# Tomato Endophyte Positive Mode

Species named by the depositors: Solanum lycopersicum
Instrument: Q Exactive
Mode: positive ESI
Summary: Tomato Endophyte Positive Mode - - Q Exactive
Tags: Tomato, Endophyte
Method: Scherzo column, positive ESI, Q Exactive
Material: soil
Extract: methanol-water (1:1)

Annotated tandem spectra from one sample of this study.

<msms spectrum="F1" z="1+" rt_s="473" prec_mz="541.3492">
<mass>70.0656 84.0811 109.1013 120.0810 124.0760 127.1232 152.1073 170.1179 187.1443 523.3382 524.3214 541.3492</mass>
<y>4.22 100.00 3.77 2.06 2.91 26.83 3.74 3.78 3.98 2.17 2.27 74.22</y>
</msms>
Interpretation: The ion is C28H49N2O8+.
Peak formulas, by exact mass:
- m/z 541.3492 precursor
- m/z 127.1232 C7H15N2+
- m/z 84.0811 C5H10N+
- m/z 70.0656 C4H8N+

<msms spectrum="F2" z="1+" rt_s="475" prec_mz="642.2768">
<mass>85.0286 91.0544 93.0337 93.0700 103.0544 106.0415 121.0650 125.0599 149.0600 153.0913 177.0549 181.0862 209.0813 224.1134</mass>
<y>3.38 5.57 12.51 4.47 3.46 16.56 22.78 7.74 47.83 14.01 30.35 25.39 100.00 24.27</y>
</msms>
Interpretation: The ion is C30H44NO14+.
Peak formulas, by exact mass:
- m/z 224.1134 C8H18NO6+
- m/z 209.0813 C11H13O4+
- m/z 181.0862 C10H13O3+
- m/z 177.0549 C10H9O3+
- m/z 153.0913 C9H13O2+
- m/z 149.0600 C9H9O2+
- m/z 125.0599 C7H9O2+
- m/z 121.0650 C8H9O+
- m/z 106.0415 C7H6O+•
- m/z 93.0700 C7H9+
- m/z 93.0337 C6H5O+
- m/z 91.0544 C7H7+

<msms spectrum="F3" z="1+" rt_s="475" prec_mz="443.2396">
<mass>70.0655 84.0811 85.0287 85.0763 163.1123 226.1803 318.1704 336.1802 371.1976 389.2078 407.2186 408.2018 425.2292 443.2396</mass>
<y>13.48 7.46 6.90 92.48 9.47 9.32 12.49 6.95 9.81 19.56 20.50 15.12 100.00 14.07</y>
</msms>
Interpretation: Best formula C21H34N2O8 as [M+H]+; not identified further.
Peak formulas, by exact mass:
- m/z 443.2396 precursor
- m/z 425.2292 C21H33N2O7+
- m/z 408.2018 C21H30NO7+
- m/z 407.2186 C21H31N2O6+
- m/z 389.2078 C21H29N2O5+
- m/z 371.1976 C21H27N2O4+
- m/z 336.1802 C18H26NO5+
- m/z 318.1704 C18H24NO4+
- m/z 226.1803 C13H24NO2+
- m/z 163.1123 C11H15O+
- m/z 85.0763 C4H9N2+
- m/z 85.0287 C4H5O2+
- m/z 84.0811 C5H10N+
- m/z 70.0655 C4H8N+

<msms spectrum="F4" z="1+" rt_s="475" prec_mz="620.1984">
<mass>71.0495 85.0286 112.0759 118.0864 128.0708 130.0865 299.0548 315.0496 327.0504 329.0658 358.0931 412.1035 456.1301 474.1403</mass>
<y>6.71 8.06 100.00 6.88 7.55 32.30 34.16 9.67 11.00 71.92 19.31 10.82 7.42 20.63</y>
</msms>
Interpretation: Likely formula C29H33NO14 ([M+H]+, ion C29H34NO14+).
Peak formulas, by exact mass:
- m/z 474.1403 C23H24NO10+
- m/z 456.1301 C23H22NO9+
- m/z 412.1035 C21H18NO8+
- m/z 358.0931 C18H16NO7+
- m/z 329.0658 C17H13O7+
- m/z 327.0504 C17H11O7+
- m/z 315.0496 C16H11O7+
- m/z 299.0548 C16H11O6+
- m/z 130.0865 C6H12NO2+
- m/z 128.0708 C6H10NO2+
- m/z 118.0864 C5H12NO2+
- m/z 112.0759 C6H10NO+
- m/z 85.0286 C4H5O2+
- m/z 71.0495 C4H7O+

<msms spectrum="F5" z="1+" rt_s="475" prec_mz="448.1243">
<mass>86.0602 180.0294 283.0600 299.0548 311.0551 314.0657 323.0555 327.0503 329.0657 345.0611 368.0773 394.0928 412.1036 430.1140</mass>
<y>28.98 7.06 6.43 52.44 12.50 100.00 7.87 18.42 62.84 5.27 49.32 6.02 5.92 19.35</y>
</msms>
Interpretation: The ion is C21H22NO10+. Class: Flavonoids.
Peak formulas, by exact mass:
- m/z 430.1140 C21H20NO9+
- m/z 412.1036 C21H18NO8+
- m/z 394.0928 C21H16NO7+
- m/z 368.0773 C19H14NO7+
- m/z 345.0611 C17H13O8+
- m/z 329.0657 C17H13O7+
- m/z 327.0503 C17H11O7+
- m/z 323.0555 C18H11O6+
- m/z 314.0657 C16H12NO6+
- m/z 311.0551 C17H11O6+
- m/z 299.0548 C16H11O6+
- m/z 283.0600 C16H11O5+
- m/z 180.0294 C8H6NO4+
- m/z 86.0602 C4H8NO+

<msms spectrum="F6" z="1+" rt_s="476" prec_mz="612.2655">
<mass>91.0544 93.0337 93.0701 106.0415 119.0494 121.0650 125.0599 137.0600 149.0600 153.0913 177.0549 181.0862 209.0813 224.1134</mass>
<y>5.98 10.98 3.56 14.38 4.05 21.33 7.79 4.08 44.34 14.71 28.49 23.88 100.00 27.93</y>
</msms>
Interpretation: The ion is C29H42NO13+.
Peak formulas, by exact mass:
- m/z 224.1134 C8H18NO6+
- m/z 209.0813 C11H13O4+
- m/z 181.0862 C10H13O3+
- m/z 177.0549 C10H9O3+
- m/z 153.0913 C9H13O2+
- m/z 149.0600 C9H9O2+
- m/z 137.0600 C8H9O2+
- m/z 125.0599 C7H9O2+
- m/z 121.0650 C8H9O+
- m/z 119.0494 C8H7O+
- m/z 106.0415 C7H6O+•
- m/z 93.0337 C6H5O+
- m/z 91.0544 C7H7+

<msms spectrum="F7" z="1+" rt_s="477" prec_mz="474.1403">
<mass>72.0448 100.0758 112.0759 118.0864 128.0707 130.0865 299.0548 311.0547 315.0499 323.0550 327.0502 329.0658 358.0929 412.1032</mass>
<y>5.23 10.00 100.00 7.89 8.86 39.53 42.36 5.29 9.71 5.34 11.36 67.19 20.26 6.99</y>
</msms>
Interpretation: The ion is C23H24NO10+.
Peak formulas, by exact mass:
- m/z 412.1032 C21H18NO8+
- m/z 358.0929 C18H16NO7+
- m/z 329.0658 C17H13O7+
- m/z 327.0502 C17H11O7+
- m/z 323.0550 C18H11O6+
- m/z 315.0499 C16H11O7+
- m/z 311.0547 C17H11O6+
- m/z 299.0548 C16H11O6+
- m/z 130.0865 C6H12NO2+
- m/z 128.0707 C6H10NO2+
- m/z 118.0864 C5H12NO2+
- m/z 112.0759 C6H10NO+
- m/z 100.0758 C5H10NO+
- m/z 72.0448 C3H6NO+

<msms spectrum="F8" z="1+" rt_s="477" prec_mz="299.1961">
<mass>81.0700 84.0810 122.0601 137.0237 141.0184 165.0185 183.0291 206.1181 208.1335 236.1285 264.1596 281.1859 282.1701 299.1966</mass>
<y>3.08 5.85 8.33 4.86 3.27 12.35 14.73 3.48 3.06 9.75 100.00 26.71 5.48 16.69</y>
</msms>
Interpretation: C15H27N2O4+ fits the precursor and fragments; [M+H]+ of C15H26N2O4. Structure not assigned.
Peak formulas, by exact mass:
- m/z 299.1966 precursor
- m/z 282.1701 C15H24NO4+
- m/z 281.1859 C15H25N2O3+
- m/z 264.1596 C15H22NO3+
- m/z 236.1285 C13H18NO3+
- m/z 137.0237 C7H5O3+
- m/z 122.0601 C7H8NO+
- m/z 84.0810 C5H10N+

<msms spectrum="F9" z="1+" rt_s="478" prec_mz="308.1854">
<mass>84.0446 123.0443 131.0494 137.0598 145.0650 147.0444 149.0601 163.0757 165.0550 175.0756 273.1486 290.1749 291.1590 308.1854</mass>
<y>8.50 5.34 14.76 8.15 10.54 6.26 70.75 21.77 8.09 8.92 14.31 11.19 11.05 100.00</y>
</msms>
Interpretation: The ion is C17H26NO4+.
Peak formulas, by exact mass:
- m/z 308.1854 precursor
- m/z 291.1590 C17H23O4+
- m/z 290.1749 C17H24NO3+
- m/z 273.1486 C17H21O3+
- m/z 175.0756 C11H11O2+
- m/z 165.0550 C9H9O3+
- m/z 163.0757 C10H11O2+
- m/z 149.0601 C9H9O2+
- m/z 147.0444 C9H7O2+
- m/z 145.0650 C10H9O+
- m/z 137.0598 C8H9O2+
- m/z 131.0494 C9H7O+
- m/z 123.0443 C7H7O2+
- m/z 84.0446 C4H6NO+

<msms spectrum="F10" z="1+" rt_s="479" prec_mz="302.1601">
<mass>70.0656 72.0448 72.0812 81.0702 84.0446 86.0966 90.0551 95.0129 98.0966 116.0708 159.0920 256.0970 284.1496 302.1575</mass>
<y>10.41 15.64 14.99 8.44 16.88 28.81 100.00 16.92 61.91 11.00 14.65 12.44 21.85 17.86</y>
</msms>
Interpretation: Likely formula C14H23NO6 ([M+H]+, ion C14H24NO6+).
Peak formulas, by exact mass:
- m/z 302.1575 precursor
- m/z 284.1496 C14H22NO5+
- m/z 116.0708 C5H10NO2+
- m/z 98.0966 C6H12N+
- m/z 95.0129 C5H3O2+
- m/z 90.0551 C3H8NO2+
- m/z 86.0966 C5H12N+
- m/z 84.0446 C4H6NO+
- m/z 81.0702 C6H9+
- m/z 72.0812 C4H10N+
- m/z 72.0448 C3H6NO+
- m/z 70.0656 C4H8N+

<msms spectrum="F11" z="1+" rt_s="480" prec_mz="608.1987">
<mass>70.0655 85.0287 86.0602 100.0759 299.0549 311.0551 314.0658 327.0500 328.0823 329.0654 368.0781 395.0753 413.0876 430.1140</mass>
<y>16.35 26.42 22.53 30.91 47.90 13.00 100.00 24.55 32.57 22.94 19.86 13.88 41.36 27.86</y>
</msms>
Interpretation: Likely formula C28H33NO14 ([M+H]+, ion C28H34NO14+).
Peak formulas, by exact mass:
- m/z 430.1140 C21H20NO9+
- m/z 413.0876 C21H17O9+
- m/z 368.0781 C19H14NO7+
- m/z 329.0654 C17H13O7+
- m/z 328.0823 C17H14NO6+
- m/z 327.0500 C17H11O7+
- m/z 314.0658 C16H12NO6+
- m/z 311.0551 C17H11O6+
- m/z 299.0549 C16H11O6+
- m/z 100.0759 C5H10NO+
- m/z 86.0602 C4H8NO+
- m/z 85.0287 C4H5O2+
- m/z 70.0655 C4H8N+

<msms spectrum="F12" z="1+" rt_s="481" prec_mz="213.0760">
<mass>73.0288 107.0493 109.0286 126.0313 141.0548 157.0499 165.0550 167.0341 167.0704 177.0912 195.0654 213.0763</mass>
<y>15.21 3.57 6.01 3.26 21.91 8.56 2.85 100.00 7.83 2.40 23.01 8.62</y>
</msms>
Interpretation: Likely formula C10H12O5 ([M+H]+, ion C10H13O5+). Class: Organooxygen compounds.
Candidates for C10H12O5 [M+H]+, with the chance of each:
- COc1cc(C(=O)CCO)cc(O)c1O (in silico) (0.19)
- 5-(1,3-dioxolan-2-yl)-3-methoxybenzene-1,2-diol, COc1cc(C2OCCO2)cc(O)c1O (0.06)
- something else (0.75)
Peak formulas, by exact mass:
- m/z 213.0763 precursor
- m/z 195.0654 C10H11O4+
- m/z 167.0704 C9H11O3+
- m/z 167.0341 C8H7O4+
- m/z 157.0499 C7H9O4+
- m/z 141.0548 C7H9O3+
- m/z 109.0286 C6H5O2+
- m/z 73.0288 C3H5O2+

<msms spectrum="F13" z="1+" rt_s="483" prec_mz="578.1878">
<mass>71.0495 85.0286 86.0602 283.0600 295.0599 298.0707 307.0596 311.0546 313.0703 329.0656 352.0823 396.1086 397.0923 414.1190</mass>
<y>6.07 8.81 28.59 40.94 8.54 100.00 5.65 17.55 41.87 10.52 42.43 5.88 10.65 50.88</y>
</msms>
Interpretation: The ion is C27H32NO13+.
Peak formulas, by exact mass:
- m/z 414.1190 C21H20NO8+
- m/z 397.0923 C21H17O8+
- m/z 396.1086 C21H18NO7+
- m/z 352.0823 C19H14NO6+
- m/z 329.0656 C17H13O7+
- m/z 313.0703 C17H13O6+
- m/z 311.0546 C17H11O6+
- m/z 307.0596 C18H11O5+
- m/z 298.0707 C16H12NO5+
- m/z 295.0599 C17H11O5+
- m/z 283.0600 C16H11O5+
- m/z 86.0602 C4H8NO+
- m/z 85.0286 C4H5O2+
- m/z 71.0495 C4H7O+

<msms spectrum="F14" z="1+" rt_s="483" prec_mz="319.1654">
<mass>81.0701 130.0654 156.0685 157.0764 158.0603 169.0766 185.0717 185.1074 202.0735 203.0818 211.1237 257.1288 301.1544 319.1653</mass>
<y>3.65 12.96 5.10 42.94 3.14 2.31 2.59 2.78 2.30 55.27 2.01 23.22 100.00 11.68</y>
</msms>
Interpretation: Likely formula C17H22N2O4 ([M+H]+, ion C17H23N2O4+).
Peak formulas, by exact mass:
- m/z 319.1653 precursor
- m/z 301.1544 C17H21N2O3+
- m/z 257.1288 C15H17N2O2+
- m/z 203.0818 C11H11N2O2+
- m/z 157.0764 C10H9N2+
- m/z 130.0654 C9H8N+

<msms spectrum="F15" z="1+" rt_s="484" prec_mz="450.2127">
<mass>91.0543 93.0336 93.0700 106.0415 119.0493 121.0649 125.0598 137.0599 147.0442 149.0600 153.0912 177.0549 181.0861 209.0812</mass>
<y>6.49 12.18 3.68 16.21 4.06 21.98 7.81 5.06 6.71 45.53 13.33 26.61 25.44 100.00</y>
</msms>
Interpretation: Likely formula C23H28O8 ([M+NH4]+, ion C23H32NO8+).
Peak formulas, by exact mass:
- m/z 209.0812 C11H13O4+
- m/z 181.0861 C10H13O3+
- m/z 177.0549 C10H9O3+
- m/z 153.0912 C9H13O2+
- m/z 149.0600 C9H9O2+
- m/z 147.0442 C9H7O2+
- m/z 137.0599 C8H9O2+
- m/z 125.0598 C7H9O2+
- m/z 121.0649 C8H9O+
- m/z 119.0493 C8H7O+
- m/z 106.0415 C7H6O+•
- m/z 93.0336 C6H5O+
- m/z 91.0543 C7H7+

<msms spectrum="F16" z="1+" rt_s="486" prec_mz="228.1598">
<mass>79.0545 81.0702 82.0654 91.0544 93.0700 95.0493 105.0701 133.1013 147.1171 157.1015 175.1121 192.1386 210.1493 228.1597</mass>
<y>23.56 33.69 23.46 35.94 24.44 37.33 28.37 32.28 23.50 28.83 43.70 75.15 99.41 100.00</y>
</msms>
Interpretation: The ion is C12H22NO3+.
Peak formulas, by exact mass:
- m/z 228.1597 precursor
- m/z 210.1493 C12H20NO2+
- m/z 192.1386 C12H18NO+
- m/z 175.1121 C12H15O+
- m/z 157.1015 C12H13+
- m/z 147.1171 C11H15+
- m/z 133.1013 C10H13+
- m/z 105.0701 C8H9+
- m/z 95.0493 C6H7O+
- m/z 93.0700 C7H9+
- m/z 91.0544 C7H7+
- m/z 82.0654 C5H8N+
- m/z 81.0702 C6H9+
- m/z 79.0545 C6H7+

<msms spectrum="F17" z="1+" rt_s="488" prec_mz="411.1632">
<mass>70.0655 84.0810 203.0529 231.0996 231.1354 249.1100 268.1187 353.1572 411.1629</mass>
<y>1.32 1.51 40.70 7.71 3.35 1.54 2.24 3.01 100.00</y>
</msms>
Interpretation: Likely formula C18H28O9 ([M+Na]+, ion C18H28NaO9+).
Candidates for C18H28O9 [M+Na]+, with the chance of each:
- beta-Glucopyranosyl-11-hydroxyjasmonic acid, CC(C=CCC1C(=O)CCC1CC(=O)O)OC1OC(CO)C(O)C(O)C1O (0.10)
- CC=CC(CC1C(=O)CCC1CC(=O)O)OC1OC(CO)C(O)C(O)C1O (0.08)
- something else (0.82)
Peak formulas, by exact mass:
- m/z 411.1629 precursor
- m/z 353.1572 C16H26NaO7+
- m/z 231.1354 C13H20NaO2+
- m/z 231.0996 C12H16NaO3+
- m/z 203.0529 C6H12NaO6+

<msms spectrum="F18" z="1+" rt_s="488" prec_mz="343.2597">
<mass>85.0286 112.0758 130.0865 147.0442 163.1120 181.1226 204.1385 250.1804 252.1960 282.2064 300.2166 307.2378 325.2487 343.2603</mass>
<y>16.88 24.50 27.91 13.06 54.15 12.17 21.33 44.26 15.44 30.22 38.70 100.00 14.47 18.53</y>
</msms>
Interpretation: Likely formula C18H34N2O4 ([M+H]+, ion C18H35N2O4+).
Peak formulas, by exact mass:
- m/z 343.2603 precursor
- m/z 325.2487 C18H33N2O3+
- m/z 307.2378 C18H31N2O2+
- m/z 300.2166 C16H30NO4+
- m/z 282.2064 C16H28NO3+
- m/z 252.1960 C15H26NO2+
- m/z 250.1804 C15H24NO2+
- m/z 181.1226 C11H17O2+
- m/z 163.1120 C11H15O+
- m/z 147.0442 C9H7O2+
- m/z 130.0865 C6H12NO2+
- m/z 112.0758 C6H10NO+
- m/z 85.0286 C4H5O2+

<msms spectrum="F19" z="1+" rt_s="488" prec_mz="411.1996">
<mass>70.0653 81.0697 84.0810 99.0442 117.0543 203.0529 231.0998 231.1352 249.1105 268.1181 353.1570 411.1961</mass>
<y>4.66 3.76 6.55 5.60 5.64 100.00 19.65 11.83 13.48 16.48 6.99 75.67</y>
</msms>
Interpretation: Likely formula C19H32O8 ([M+Na]+, ion C19H32NaO8+).
Peak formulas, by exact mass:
- m/z 411.1961 precursor
- m/z 353.1570 C16H26NaO7+
- m/z 249.1105 C12H18NaO4+
- m/z 231.1352 C13H20NaO2+
- m/z 231.0998 C12H16NaO3+
- m/z 203.0529 C6H12NaO6+
- m/z 117.0543 C5H9O3+
- m/z 99.0442 C5H7O2+

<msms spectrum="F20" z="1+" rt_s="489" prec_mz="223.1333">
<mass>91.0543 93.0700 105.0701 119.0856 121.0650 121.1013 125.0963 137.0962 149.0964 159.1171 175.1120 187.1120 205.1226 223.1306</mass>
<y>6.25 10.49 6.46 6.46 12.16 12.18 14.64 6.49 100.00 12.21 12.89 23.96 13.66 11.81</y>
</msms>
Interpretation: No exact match. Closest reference: 9-Epiblumenol B, CC1=CC(=O)CC(C)(C)C1(O)CCC(C)O ([M+H-H2O]+ 209.1536), shifted by +13.9793 (+O -H2). Ion formula C13H19O3+. Treat the relationship as a lead only.
Peak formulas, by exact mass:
- m/z 205.1226 C13H17O2+
- m/z 187.1120 C13H15O+
- m/z 149.0964 C10H13O+
- m/z 137.0962 C9H13O+
- m/z 125.0963 C8H13O+
- m/z 121.1013 C9H13+
- m/z 121.0650 C8H9O+
- m/z 119.0856 C9H11+
- m/z 105.0701 C8H9+
- m/z 93.0700 C7H9+
- m/z 91.0543 C7H7+

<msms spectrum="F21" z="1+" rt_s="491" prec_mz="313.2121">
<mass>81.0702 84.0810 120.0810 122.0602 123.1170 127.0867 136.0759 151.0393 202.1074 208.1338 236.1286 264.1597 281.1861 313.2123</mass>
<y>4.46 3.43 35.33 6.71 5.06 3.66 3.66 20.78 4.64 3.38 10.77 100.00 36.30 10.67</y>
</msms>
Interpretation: Ion C16H29N2O4+; neutral C16H28N2O4, RDBE 4; structure open.
Peak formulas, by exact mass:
- m/z 313.2123 precursor
- m/z 281.1861 C15H25N2O3+
- m/z 264.1597 C15H22NO3+
- m/z 236.1286 C13H18NO3+
- m/z 202.1074 C9H16NO4+
- m/z 151.0393 C8H7O3+
- m/z 123.1170 C9H15+
- m/z 122.0602 C7H8NO+
- m/z 120.0810 C8H10N+
- m/z 81.0702 C6H9+

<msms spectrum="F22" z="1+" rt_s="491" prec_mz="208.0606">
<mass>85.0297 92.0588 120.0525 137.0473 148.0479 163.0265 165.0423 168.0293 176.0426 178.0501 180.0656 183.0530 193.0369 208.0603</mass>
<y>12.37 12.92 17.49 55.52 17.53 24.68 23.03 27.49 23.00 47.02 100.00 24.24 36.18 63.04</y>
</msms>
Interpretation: Likely formula C10H9NO4 ([M+H]+, ion C10H10NO4+).
Candidates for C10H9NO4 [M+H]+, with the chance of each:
- 4,6-dimethoxy-1H-indole-2,3-dione, COc1cc2c(c(OC)c1)C(=O)C(=O)N2 (0.08)
- 4,5-dimethoxy-1H-indole-2,3-dione, COc1ccc2c(c1OC)C(=O)C(=O)N2 (0.05)
- something else (0.87)
Peak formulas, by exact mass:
- m/z 208.0603 precursor
- m/z 193.0369 C9H7NO4+•
- m/z 183.0530 C8H9NO4+•
- m/z 180.0656 C9H10NO3+
- m/z 178.0501 C9H8NO3+
- m/z 168.0293 C7H6NO4+
- m/z 165.0423 C8H7NO3+•
- m/z 163.0265 C8H5NO3+•
- m/z 137.0473 C7H7NO2+•

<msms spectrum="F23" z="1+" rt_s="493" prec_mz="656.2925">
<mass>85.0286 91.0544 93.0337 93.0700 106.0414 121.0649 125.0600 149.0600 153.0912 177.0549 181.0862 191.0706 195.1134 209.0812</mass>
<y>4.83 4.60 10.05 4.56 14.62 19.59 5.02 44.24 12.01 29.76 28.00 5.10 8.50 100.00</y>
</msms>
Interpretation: The ion is C31H46NO14+.
Peak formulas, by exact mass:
- m/z 209.0812 C11H13O4+
- m/z 191.0706 C11H11O3+
- m/z 181.0862 C10H13O3+
- m/z 177.0549 C10H9O3+
- m/z 153.0912 C9H13O2+
- m/z 149.0600 C9H9O2+
- m/z 125.0600 C7H9O2+
- m/z 121.0649 C8H9O+
- m/z 106.0414 C7H6O+•
- m/z 93.0700 C7H9+
- m/z 93.0337 C6H5O+
- m/z 91.0544 C7H7+
- m/z 85.0286 C4H5O2+

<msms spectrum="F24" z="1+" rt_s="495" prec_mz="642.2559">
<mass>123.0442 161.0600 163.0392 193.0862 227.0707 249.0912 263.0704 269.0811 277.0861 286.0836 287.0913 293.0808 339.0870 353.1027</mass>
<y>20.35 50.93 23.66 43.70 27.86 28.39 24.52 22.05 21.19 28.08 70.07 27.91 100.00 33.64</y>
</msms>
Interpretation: Likely formula C33H36O12 ([M+NH4]+, ion C33H40NO12+).
Peak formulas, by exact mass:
- m/z 353.1027 C20H17O6+
- m/z 339.0870 C19H15O6+
- m/z 293.0808 C18H13O4+
- m/z 287.0913 C16H15O5+
- m/z 286.0836 C16H14O5+•
- m/z 277.0861 C18H13O3+
- m/z 269.0811 C16H13O4+
- m/z 263.0704 C17H11O3+
- m/z 249.0912 C17H13O2+
- m/z 227.0707 C14H11O3+
- m/z 193.0862 C11H13O3+
- m/z 163.0392 C9H7O3+
- m/z 161.0600 C10H9O2+
- m/z 123.0442 C7H7O2+

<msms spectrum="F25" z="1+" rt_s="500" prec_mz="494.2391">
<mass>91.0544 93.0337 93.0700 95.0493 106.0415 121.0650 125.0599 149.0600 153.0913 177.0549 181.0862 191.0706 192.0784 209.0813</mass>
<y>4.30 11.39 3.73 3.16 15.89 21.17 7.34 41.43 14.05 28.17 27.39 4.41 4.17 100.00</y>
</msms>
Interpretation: Likely formula C25H32O9 ([M+NH4]+, ion C25H36NO9+).
Candidates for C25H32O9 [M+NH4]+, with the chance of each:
- COc1cc(C(OC(C)=O)C(C)Oc2c(OC)cc(C=CCO)cc2OC)cc(OC)c1OC (0.12)
- something else (0.88)
Peak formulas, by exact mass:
- m/z 209.0813 C11H13O4+
- m/z 191.0706 C11H11O3+
- m/z 181.0862 C10H13O3+
- m/z 177.0549 C10H9O3+
- m/z 153.0913 C9H13O2+
- m/z 149.0600 C9H9O2+
- m/z 125.0599 C7H9O2+
- m/z 121.0650 C8H9O+
- m/z 106.0415 C7H6O+•
- m/z 93.0337 C6H5O+
- m/z 91.0544 C7H7+

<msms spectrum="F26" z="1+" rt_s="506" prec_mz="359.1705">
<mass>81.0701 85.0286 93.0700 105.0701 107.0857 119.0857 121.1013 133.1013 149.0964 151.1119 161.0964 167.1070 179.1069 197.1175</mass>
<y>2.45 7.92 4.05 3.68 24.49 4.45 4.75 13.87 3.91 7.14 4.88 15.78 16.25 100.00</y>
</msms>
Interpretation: Likely formula C17H26O8 ([M+H]+, ion C17H27O8+).
Peak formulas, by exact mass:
- m/z 197.1175 C11H17O3+
- m/z 179.1069 C11H15O2+
- m/z 167.1070 C10H15O2+
- m/z 161.0964 C11H13O+
- m/z 151.1119 C10H15O+
- m/z 133.1013 C10H13+
- m/z 121.1013 C9H13+
- m/z 119.0857 C9H11+
- m/z 107.0857 C8H11+
- m/z 93.0700 C7H9+
- m/z 85.0286 C4H5O2+

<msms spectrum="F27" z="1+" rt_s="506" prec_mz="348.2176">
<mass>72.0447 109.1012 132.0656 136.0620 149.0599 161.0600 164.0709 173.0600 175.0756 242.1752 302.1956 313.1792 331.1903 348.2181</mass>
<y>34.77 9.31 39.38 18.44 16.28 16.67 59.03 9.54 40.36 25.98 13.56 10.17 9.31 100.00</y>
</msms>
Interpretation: The ion is C20H30NO4+.
Peak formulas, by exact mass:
- m/z 348.2181 precursor
- m/z 331.1903 C20H27O4+
- m/z 313.1792 C20H25O3+
- m/z 242.1752 C13H24NO3+
- m/z 175.0756 C11H11O2+
- m/z 173.0600 C11H9O2+
- m/z 164.0709 C9H10NO2+
- m/z 161.0600 C10H9O2+
- m/z 149.0599 C9H9O2+
- m/z 132.0656 C5H10NO3+
- m/z 109.1012 C8H13+
- m/z 72.0447 C3H6NO+

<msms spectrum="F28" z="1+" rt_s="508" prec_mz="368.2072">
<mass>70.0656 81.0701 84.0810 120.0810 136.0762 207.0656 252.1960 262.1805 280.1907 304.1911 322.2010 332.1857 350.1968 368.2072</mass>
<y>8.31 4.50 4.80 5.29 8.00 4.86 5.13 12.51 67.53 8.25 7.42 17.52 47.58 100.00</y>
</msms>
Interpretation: Likely formula C19H29NO6 ([M+H]+, ion C19H30NO6+).
Peak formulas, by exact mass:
- m/z 368.2072 precursor
- m/z 350.1968 C19H28NO5+
- m/z 332.1857 C19H26NO4+
- m/z 322.2010 C18H28NO4+
- m/z 304.1911 C18H26NO3+
- m/z 280.1907 C16H26NO3+
- m/z 262.1805 C16H24NO2+
- m/z 252.1960 C15H26NO2+
- m/z 207.0656 C11H11O4+
- m/z 136.0762 C8H10NO+
- m/z 120.0810 C8H10N+
- m/z 84.0810 C5H10N+
- m/z 81.0701 C6H9+
- m/z 70.0656 C4H8N+

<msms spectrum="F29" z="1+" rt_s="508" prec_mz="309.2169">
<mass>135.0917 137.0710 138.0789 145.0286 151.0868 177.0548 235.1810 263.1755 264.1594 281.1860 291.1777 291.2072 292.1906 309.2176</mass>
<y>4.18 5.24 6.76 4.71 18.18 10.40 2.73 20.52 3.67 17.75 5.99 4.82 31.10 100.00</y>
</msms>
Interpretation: Formula C17H28N2O3 ([M+H]+), rings plus double bonds: 5. No structure assigned.
Peak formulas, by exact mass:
- m/z 309.2176 precursor
- m/z 292.1906 C17H26NO3+
- m/z 291.2072 C17H27N2O2+
- m/z 281.1860 C15H25N2O3+
- m/z 264.1594 C15H22NO3+
- m/z 263.1755 C15H23N2O2+
- m/z 235.1810 C14H23N2O+
- m/z 151.0868 C8H11N2O+
- m/z 145.0286 C9H5O2+
- m/z 138.0789 C7H10N2O+•
- m/z 137.0710 C7H9N2O+
- m/z 135.0917 C8H11N2+

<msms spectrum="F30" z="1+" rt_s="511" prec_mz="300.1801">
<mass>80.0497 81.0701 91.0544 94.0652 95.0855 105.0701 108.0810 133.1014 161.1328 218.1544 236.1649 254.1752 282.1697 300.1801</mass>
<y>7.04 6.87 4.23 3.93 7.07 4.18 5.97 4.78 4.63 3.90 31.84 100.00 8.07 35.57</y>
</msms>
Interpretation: The ion is C15H26NO5+.
Peak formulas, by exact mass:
- m/z 300.1801 precursor
- m/z 282.1697 C15H24NO4+
- m/z 254.1752 C14H24NO3+
- m/z 236.1649 C14H22NO2+
- m/z 161.1328 C12H17+
- m/z 133.1014 C10H13+
- m/z 108.0810 C7H10N+
- m/z 105.0701 C8H9+
- m/z 95.0855 C7H11+
- m/z 91.0544 C7H7+
- m/z 81.0701 C6H9+
- m/z 80.0497 C5H6N+
